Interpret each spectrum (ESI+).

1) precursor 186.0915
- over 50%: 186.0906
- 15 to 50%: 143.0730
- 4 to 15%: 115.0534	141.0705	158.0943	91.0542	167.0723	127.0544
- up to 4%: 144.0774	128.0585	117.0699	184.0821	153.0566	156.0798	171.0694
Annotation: Ion C12H12NO+, likely [M+H]+ of C12H11NO; structure open. (p = 0.97). Observed at 2.7 min.
Peak assignments: 91.0542 C7H7+ | 115.0534 C9H7+ | 117.0699 C9H9+ | 127.0544 C10H7+ | 141.0705 C11H9+ | 143.0730 C10H9N+• | 156.0798 C11H10N+ | 167.0723 C12H9N+• | 186.0906 precursor

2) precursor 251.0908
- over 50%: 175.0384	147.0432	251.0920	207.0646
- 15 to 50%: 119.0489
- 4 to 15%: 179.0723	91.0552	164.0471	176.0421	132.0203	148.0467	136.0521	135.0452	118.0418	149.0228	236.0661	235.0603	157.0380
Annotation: Composition C13H15O5+; not identified further. Likely class: Cinnamic acids and derivatives. (p = 1.00). Observed at 3.2 min.
Peak assignments: 91.0552 C7H7+ | 119.0489 C8H7O+ | 147.0432 C9H7O2+ | 149.0228 C8H5O3+ | 164.0471 C9H8O3+• | 175.0384 C10H7O3+ | 207.0646 C11H11O4+ | 235.0603 C12H11O5+ | 251.0920 precursor

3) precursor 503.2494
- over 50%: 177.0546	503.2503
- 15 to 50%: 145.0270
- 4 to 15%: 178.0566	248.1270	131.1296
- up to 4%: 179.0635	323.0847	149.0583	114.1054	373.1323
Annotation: Ion C25H35N4O7+, likely [M+H]+ of C25H34N4O7; structure open. (p = 0.91). Observed at 3.5 min.
Peak assignments: 131.1296 C5H15N4+ | 177.0546 C10H9O3+ | 503.2503 precursor
Structure candidates for C25H34N4O7 [M+H]+, most likely first: COc1cc(C(O)C(CO)Oc2ccc(C=CC(=O)NCCCCNC(=N)N)cc2OC)ccc1O (in silico) 0.20 | not listed 0.80

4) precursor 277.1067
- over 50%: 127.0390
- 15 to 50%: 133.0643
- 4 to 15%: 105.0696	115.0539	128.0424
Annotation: Ion C15H17O5+, likely [M+H]+ of C15H16O5; structure open. (p = 1.00). Observed at 4.1 min.
Peak assignments: 105.0696 C8H9+ | 115.0539 C9H7+ | 127.0390 C6H7O3+ | 133.0643 C9H9O+

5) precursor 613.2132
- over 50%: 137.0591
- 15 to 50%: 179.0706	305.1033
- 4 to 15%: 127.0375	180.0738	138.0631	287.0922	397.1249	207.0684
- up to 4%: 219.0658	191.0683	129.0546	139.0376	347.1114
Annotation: Level 3: C28H36O15 | [M+H]+ | Neohesperidin dihydrochalcone or isomer | COc1ccc(CCC(=O)c2c(O)cc(OC3OC(CO)C(O)C(O)C3OC3OC(C)C(O)C(O)C3O)cc2O)cc1O. Belongs to Phenylpropanoids and polyketides / Flavonoids. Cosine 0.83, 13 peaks. Observed at 4.4 min.
Peak assignments: 129.0546 C6H9O3+ | 137.0591 C8H9O2+ | 179.0706 C10H11O3+ | 219.0658 C12H11O4+ | 287.0922 C16H15O5+ | 305.1033 C16H17O6+ | 347.1114 C18H19O7+

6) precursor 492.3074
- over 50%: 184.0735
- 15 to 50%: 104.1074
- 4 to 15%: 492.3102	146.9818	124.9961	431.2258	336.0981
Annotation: Not annotated. Observed at 6.3 min.

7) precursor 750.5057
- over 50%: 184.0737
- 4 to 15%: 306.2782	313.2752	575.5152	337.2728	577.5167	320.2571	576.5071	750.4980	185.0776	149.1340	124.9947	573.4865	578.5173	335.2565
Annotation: PC 34:6, C42H72NO8P, [M+H]+; phosphatidylcholine by its class-specific fragments. Observed at 9.4 min.
Peak assignments: 184.0737 C5H15NO4P+ | 306.2782 C20H36NO+ | 313.2752 C19H37O3+ | 320.2571 C20H34NO2+ | 337.2728 C21H37O3+ | 573.4865 C37H65O4+ | 577.5167 C37H69O4+

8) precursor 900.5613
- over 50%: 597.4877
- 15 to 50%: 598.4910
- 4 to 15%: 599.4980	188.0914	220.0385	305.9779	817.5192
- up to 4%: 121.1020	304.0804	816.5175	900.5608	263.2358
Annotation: Composition C47H83NO13P+; not identified further. Likely class: Glycerophospholipids. (p = 0.98). Observed at 9.8 min.
Peak assignments: 188.0914 C8H14NO4+ | 817.5192 C43H78O12P+ | 900.5608 precursor

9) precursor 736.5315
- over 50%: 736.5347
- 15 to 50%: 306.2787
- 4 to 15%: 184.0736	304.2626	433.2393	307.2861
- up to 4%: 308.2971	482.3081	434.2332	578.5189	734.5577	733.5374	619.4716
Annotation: Level 3: PC O-34:6 | C42H74NO7P | [M+H]+. Observed at 10.0 min.
Peak assignments: 184.0736 C5H15NO4P+ | 304.2626 C20H34NO+ | 306.2787 C20H36NO+ | 433.2393 C24H36NO4P+• | 736.5347 precursor

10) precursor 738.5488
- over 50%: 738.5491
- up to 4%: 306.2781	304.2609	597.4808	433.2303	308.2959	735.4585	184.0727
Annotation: [M+Na]+ of HexCer 34:1;O3, C40H77NO9. This ion alone may not settle the call. (p = 0.92). Observed at 10.1 min.
Peak assignments: 304.2609 C18H35NNaO+ | 308.2959 C20H38NO+ | 738.5491 precursor

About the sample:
Source given for the study: food metagenome
Instrument: maXis
Material: Cookie_NFS
Method: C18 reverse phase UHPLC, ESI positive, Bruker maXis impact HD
Setting: solid material, frozen
Extract: ethanol-water (19:1)
Food category: food_source_plant
Dataset: GFOP - Food - Beverage - Data set 1
